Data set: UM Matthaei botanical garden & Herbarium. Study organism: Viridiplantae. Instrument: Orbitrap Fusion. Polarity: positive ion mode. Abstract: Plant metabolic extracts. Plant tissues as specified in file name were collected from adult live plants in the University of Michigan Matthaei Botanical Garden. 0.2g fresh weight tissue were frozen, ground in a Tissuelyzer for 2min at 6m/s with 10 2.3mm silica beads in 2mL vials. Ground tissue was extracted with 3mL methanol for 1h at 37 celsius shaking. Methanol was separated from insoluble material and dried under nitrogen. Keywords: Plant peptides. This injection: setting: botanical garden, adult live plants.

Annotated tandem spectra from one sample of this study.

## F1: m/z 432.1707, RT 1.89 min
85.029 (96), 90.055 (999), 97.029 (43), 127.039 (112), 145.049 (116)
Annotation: Precursor ion composition C15H30NO13+; no structure assigned.
Annotated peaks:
145.049: C6H9O4+
127.039: C6H7O3+
97.029: C5H5O2+
85.029: C4H5O2+

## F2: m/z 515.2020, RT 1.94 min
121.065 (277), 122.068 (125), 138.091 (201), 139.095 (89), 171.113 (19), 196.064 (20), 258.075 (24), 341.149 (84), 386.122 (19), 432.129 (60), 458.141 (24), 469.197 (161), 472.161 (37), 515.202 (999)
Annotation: The ion is best explained as C26H31N2O9+.
Annotated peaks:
515.202: C26H31N2O9+ precursor
472.161: C24H26NO9+ (loss of C2H5N)
469.197: C25H29N2O7+ (loss of CH2O2)
432.129: C21H22NO9+ (loss of C5H9N)
341.149: C19H21N2O4+ (loss of C7H10O5)
258.075: C14H12NO4+
171.113: C8H15N2O2+
138.091: C8H12NO+
121.065: C8H9O+

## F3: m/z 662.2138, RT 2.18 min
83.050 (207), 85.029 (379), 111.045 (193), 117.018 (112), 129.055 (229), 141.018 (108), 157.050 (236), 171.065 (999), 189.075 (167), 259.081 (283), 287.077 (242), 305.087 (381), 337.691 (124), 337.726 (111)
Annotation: C24H40NO20+; most likely C24H36O20 as [M+NH4]+. No structure assigned.
Annotated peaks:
305.087: C12H17O9+
287.077: C12H15O8+
259.081: C11H15O7+
189.075: C8H13O5+
171.065: C8H11O4+
157.050: C7H9O4+
141.018: C6H5O4+
129.055: C6H9O3+
117.018: C4H5O4+
111.045: C6H7O2+
85.029: C4H5O2+
83.050: C5H7O+

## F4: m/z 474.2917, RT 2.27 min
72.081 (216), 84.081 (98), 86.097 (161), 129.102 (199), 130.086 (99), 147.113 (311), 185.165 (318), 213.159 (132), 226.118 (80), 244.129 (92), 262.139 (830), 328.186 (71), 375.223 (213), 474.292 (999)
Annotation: C21H40N5O7+; most likely C21H39N5O7 as [M+H]+. No structure assigned.
Annotated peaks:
474.292: C21H40N5O7+ precursor
375.223: C16H31N4O6+ (loss of C5H9NO)
328.186: C15H26N3O5+ (loss of C6H14N2O2)
262.139: C10H20N3O5+
244.129: C10H18N3O4+
226.118: C10H16N3O3+
213.159: C11H21N2O2+
185.165: C10H21N2O+
147.113: C6H15N2O2+
130.086: C6H12NO2+
129.102: C6H13N2O+
86.097: C5H12N+
84.081: C5H10N+
72.081: C4H10N+

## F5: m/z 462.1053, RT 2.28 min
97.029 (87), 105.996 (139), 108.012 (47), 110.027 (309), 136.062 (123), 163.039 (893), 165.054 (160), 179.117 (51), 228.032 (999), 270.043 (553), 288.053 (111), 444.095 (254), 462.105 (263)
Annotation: C18H24NO11S+; most likely C18H23NO11S as [M+H]+. No structure assigned.
Annotated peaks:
462.105: C18H24NO11S+ precursor
444.095: C18H22NO10S+ (loss of H2O)
288.053: C11H14NO6S+ (loss of C7H10O5)
270.043: C11H12NO5S+ (loss of C7H12O6)
228.032: C9H10NO4S+
165.054: C9H9O3+
163.039: C9H7O3+
110.027: C2H8NO2S+
108.012: C2H6NO2S+
105.996: C2H4NO2S+
97.029: C5H5O2+

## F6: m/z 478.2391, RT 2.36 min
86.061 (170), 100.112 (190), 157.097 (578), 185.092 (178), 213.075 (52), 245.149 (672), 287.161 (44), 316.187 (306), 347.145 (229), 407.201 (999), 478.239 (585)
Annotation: C20H36N3O10+; most likely C20H35N3O10 as [M+H]+. No structure assigned. Likely class: Carboxylic acids and derivatives.
Annotated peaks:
478.239: C20H36N3O10+ precursor
407.201: C17H31N2O9+ (loss of C3H5NO)
347.145: C14H23N2O8+ (loss of C6H13NO2)
316.187: C14H26N3O5+ (loss of C6H10O5)
287.161: C13H23N2O5+ (loss of C7H13NO5)
245.149: C11H21N2O4+
213.075: C10H13O5+
185.092: C8H13N2O3+
157.097: C7H13N2O2+
100.112: C6H14N+
86.061: C4H8NO+

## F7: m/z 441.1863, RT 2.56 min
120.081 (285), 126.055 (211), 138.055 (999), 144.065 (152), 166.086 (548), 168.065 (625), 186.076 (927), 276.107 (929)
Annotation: C20H29N2O9+; most likely C20H28N2O9 as [M+H]+. No structure assigned.
Annotated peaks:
276.107: C11H18NO7+ (loss of C9H11NO2)
186.076: C8H12NO4+
168.065: C8H10NO3+
166.086: C9H12NO2+
144.065: C6H10NO3+
138.055: C7H8NO2+
126.055: C6H8NO2+
120.081: C8H10N+

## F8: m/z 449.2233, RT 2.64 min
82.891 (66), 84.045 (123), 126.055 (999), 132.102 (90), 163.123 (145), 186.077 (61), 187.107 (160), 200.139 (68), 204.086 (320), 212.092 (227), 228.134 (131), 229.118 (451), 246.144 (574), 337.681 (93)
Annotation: The ion is C18H33N4O9+.
Annotated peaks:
246.144: C10H20N3O4+
229.118: C10H17N2O4+
228.134: C10H18N3O3+
212.092: C10H14NO4+
204.086: C8H14NO5+
200.139: C9H18N3O2+
187.107: C8H15N2O3+
186.077: C8H12NO4+
163.123: C10H15N2+
132.102: C6H14NO2+
126.055: C6H8NO2+
84.045: C4H6NO+

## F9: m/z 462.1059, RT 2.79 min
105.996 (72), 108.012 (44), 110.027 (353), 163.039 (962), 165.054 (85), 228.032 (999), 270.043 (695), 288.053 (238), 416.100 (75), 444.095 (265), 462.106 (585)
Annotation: The ion is C18H24NO11S+.
Annotated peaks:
462.106: C18H24NO11S+ precursor
444.095: C18H22NO10S+ (loss of H2O)
416.100: C17H22NO9S+ (loss of CH2O2)
288.053: C11H14NO6S+ (loss of C7H10O5)
270.043: C11H12NO5S+ (loss of C7H12O6)
228.032: C9H10NO4S+
165.054: C9H9O3+
163.039: C9H7O3+
110.027: C2H8NO2S+
108.012: C2H6NO2S+
105.996: C2H4NO2S+

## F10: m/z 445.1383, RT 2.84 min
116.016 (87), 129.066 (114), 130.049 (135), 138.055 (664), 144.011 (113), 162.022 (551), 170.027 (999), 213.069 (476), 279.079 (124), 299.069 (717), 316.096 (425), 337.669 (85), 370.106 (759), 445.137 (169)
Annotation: C17H25N4O8S+; most likely C17H24N4O8S as [M+H]+. No structure assigned.
Chance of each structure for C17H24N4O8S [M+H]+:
NC(CCC(=O)NC(CSCCCN1C(=O)C=CC1=O)C(=O)NCC(=O)O)C(=O)O (in silico) 15%
CC1=CC(=O)N(CCSCC(NC(=O)CCC(N)C(=O)O)C(=O)NCC(=O)O)C1=O (in silico) 3%
not listed 82%
Annotated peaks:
445.137: C17H25N4O8S+ precursor
370.106: C15H20N3O6S+ (loss of C2H5NO2)
316.096: C12H18N3O5S+ (loss of C5H7NO3)
299.069: C12H15N2O5S+ (loss of C5H10N2O3)
279.079: C13H15N2O3S+ (loss of C4H10N2O5)
213.069: C9H13N2O2S+
170.027: C7H8NO2S+
162.022: C5H8NO3S+
144.011: C5H6NO2S+
138.055: C7H8NO2+
130.049: C5H8NO3+
129.066: C5H9N2O2+
116.016: C4H6NOS+

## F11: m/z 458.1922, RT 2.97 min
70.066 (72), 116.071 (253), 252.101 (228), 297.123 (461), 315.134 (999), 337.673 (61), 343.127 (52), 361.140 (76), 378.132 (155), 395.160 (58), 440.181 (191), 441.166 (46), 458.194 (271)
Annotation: C23H28N3O7+; most likely C23H27N3O7 as [M+H]+. No structure assigned. Likely class: Carboxylic acids and derivatives.
Chance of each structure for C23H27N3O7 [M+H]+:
NC(Cc1ccc(O)c(-c2cc(CC(N)C(=O)N3CCCC3C(=O)O)ccc2O)c1)C(=O)O (in silico) 15%
not listed 85%
Annotated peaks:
458.194: C23H28N3O7+ precursor
441.166: C23H25N2O7+ (loss of NH3)
440.181: C23H26N3O6+ (loss of H2O)
395.160: C22H23N2O5+ (loss of CH5NO2)
361.140: C18H21N2O6+ (loss of C5H7NO)
315.134: C17H19N2O4+ (loss of C6H9NO3)
297.123: C17H17N2O3+ (loss of C6H11NO4)
252.101: C16H14NO2+
116.071: C5H10NO2+
70.066: C4H8N+

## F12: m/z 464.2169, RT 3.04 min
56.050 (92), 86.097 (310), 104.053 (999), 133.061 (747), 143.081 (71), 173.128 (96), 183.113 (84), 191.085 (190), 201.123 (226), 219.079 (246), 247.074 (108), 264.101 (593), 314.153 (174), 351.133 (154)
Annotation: C18H34N5O7S+; most likely C18H33N5O7S as [M+H]+. No structure assigned. Likely class: Polypeptides.
Chance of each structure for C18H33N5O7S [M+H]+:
CCC(C)C(N)C(=O)NC(CO)C(=O)NC(CCSC)C(=O)NC(CC(N)=O)C(=O)O (in silico) 13%
not listed 87%
Annotated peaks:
351.133: C12H23N4O6S+ (loss of C6H11NO)
314.153: C14H24N3O3S+ (loss of C4H10N2O4)
264.101: C9H18N3O4S+
201.123: C9H17N2O3+
183.113: C9H15N2O2+
173.128: C8H17N2O2+
143.081: C6H11N2O2+
133.061: C4H9N2O3+
104.053: C4H10NS+
86.097: C5H12N+
56.050: C3H6N+

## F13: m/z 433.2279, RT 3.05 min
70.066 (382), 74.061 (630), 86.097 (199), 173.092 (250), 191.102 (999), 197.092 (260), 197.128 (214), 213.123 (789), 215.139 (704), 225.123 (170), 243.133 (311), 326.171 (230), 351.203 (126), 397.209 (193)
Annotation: C18H33N4O8+; most likely C18H32N4O8 as [M+H]+. No structure assigned.
Annotated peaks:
397.209: C18H29N4O6+ (loss of 2 H2O)
351.203: C17H27N4O4+ (loss of CH6O4)
326.171: C15H24N3O5+ (loss of C3H9NO3)
243.133: C11H19N2O4+ (loss of C7H14N2O4)
225.123: C11H17N2O3+
215.139: C10H19N2O3+
213.123: C10H17N2O3+
197.128: C10H17N2O2+
197.092: C9H13N2O3+
191.102: C7H15N2O4+
173.092: C7H13N2O3+
86.097: C5H12N+
74.061: C3H8NO+
70.066: C4H8N+

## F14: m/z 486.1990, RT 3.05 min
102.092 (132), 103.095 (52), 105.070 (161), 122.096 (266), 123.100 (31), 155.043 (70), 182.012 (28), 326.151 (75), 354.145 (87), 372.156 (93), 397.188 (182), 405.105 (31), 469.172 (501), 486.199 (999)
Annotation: C18H33N5NaO7S+; most likely C18H33N5O7S as [M+Na]+. No structure assigned. Another ion of the same compound would help confirm this.
Annotated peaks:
486.199: C18H33N5NaO7S+ precursor
469.172: C18H30N4NaO7S+ (loss of NH3)
397.188: C16H30N4NaO4S+ (loss of C2H3NO3)
326.151: C13H25N3NaO3S+ (loss of C5H8N2O4)
182.012: C4H8NO5S+
155.043: C4H8N2NaO3+
122.096: C8H12N+
105.070: C8H9+
102.092: C5H12NO+

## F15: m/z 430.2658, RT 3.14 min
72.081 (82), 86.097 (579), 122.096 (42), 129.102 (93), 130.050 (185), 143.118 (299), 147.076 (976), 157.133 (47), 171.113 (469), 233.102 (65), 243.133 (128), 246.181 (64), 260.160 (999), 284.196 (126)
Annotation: C19H36N5O6+; most likely C19H35N5O6 as [M+H]+. No structure assigned. Likely class: Polypeptides.
Chance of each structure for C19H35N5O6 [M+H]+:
CC(C)CC(NC(=O)C(NC(=O)C(C)N)C(C)C)C(=O)NC(CCC(N)=O)C(=O)O (in silico) 9%
CCC(C)C(NC(=O)C(NC(=O)C(C)N)C(C)C)C(=O)NC(CCC(N)=O)C(=O)O (in silico) 3%
not listed 88%
Annotated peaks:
284.196: C14H26N3O3+ (loss of C5H10N2O3)
260.160: C11H22N3O4+ (loss of C8H14N2O2)
246.181: C11H24N3O3+ (loss of C8H12N2O3)
243.133: C11H19N2O4+ (loss of C8H17N3O2)
233.102: C10H17O6+ (loss of C9H19N5)
171.113: C8H15N2O2+
157.133: C8H17N2O+
147.076: C5H11N2O3+
143.118: C7H15N2O+
130.050: C5H8NO3+
129.102: C6H13N2O+
122.096: C8H12N+
86.097: C5H12N+
72.081: C4H10N+

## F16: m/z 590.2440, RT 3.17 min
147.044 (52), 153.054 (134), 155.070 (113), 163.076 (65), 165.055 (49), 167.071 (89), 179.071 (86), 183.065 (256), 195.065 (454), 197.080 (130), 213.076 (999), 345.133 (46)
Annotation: C26H40NO14+; most likely C26H36O14 as [M+NH4]+. No structure assigned.
Annotated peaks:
213.076: C10H13O5+
197.080: C10H13O4+
195.065: C10H11O4+
183.065: C9H11O4+
179.071: C10H11O3+
167.071: C9H11O3+
165.055: C9H9O3+
163.076: C10H11O2+
155.070: C8H11O3+
153.054: C8H9O3+
147.044: C9H7O2+

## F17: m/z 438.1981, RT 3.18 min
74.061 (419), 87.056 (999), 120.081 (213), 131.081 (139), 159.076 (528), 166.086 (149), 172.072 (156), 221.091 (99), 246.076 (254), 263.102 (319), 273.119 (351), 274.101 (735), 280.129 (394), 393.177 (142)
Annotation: C19H28N5O7+; most likely C19H27N5O7 as [M+H]+. No structure assigned.
Chance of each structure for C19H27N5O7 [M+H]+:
CC(O)C(N)C(=O)NCC(=O)NC(CC(N)=O)C(=O)NC(Cc1ccccc1)C(=O)O (in silico) 16%
not listed 84%
Annotated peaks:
393.177: C18H25N4O6+ (loss of CH3NO)
280.129: C13H18N3O4+ (loss of C6H10N2O3)
273.119: C10H17N4O5+ (loss of C9H11NO2)
263.102: C13H15N2O4+ (loss of C6H13N3O3)
246.076: C13H12NO4+ (loss of C6H16N4O3)
172.072: C6H10N3O3+
166.086: C9H12NO2+
159.076: C6H11N2O3+
131.081: C5H11N2O2+
120.081: C8H10N+
87.056: C3H7N2O+
74.061: C3H8NO+

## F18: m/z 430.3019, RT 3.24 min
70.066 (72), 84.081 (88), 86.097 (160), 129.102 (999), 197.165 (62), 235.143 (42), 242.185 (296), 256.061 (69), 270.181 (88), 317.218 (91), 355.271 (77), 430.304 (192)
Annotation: C20H40N5O5+; most likely C20H39N5O5 as [M+H]+. No structure assigned.
Annotated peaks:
430.304: C20H40N5O5+ precursor
355.271: C18H35N4O3+ (loss of C2H5NO2)
317.218: C14H29N4O4+ (loss of C6H11NO)
270.181: C13H24N3O3+ (loss of C7H16N2O2)
242.185: C12H24N3O2+ (loss of C8H16N2O3)
235.143: C13H19N2O2+ (loss of C7H21N3O3)
197.165: C11H21N2O+
129.102: C6H13N2O+
86.097: C5H12N+
84.081: C5H10N+
70.066: C4H8N+

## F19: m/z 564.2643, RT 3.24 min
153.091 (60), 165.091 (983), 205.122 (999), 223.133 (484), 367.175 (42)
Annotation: C25H42NO13+; most likely C25H38O13 as [M+NH4]+. No structure assigned.
Annotated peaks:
367.175: C19H27O7+ (loss of C6H15NO6)
223.133: C13H19O3+
205.122: C13H17O2+
165.091: C10H13O2+
153.091: C9H13O2+

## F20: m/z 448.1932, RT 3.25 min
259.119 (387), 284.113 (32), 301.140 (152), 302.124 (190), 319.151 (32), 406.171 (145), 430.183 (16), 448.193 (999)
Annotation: C19H26N7O6+; most likely C19H25N7O6 as [M+H]+. No structure assigned.
Chance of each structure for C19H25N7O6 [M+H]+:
NC1=NC2NCC(CNc3ccc(C(=O)NC(CCC(=O)O)C(=O)O)cc3)NC2C(=O)N1 13%
NC1(CNc2ccc(C(=O)NC(CCC(=O)O)C(=O)O)cc2)NC(=O)C2=C(NCCN2)N1 3%
not listed 84%
Annotated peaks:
448.193: C19H26N7O6+ precursor
430.183: C19H24N7O5+ (loss of H2O)
406.171: C18H24N5O6+ (loss of CH2N2)
319.151: C14H19N6O3+ (loss of C5H7NO3)
302.124: C14H16N5O3+ (loss of C5H10N2O3)
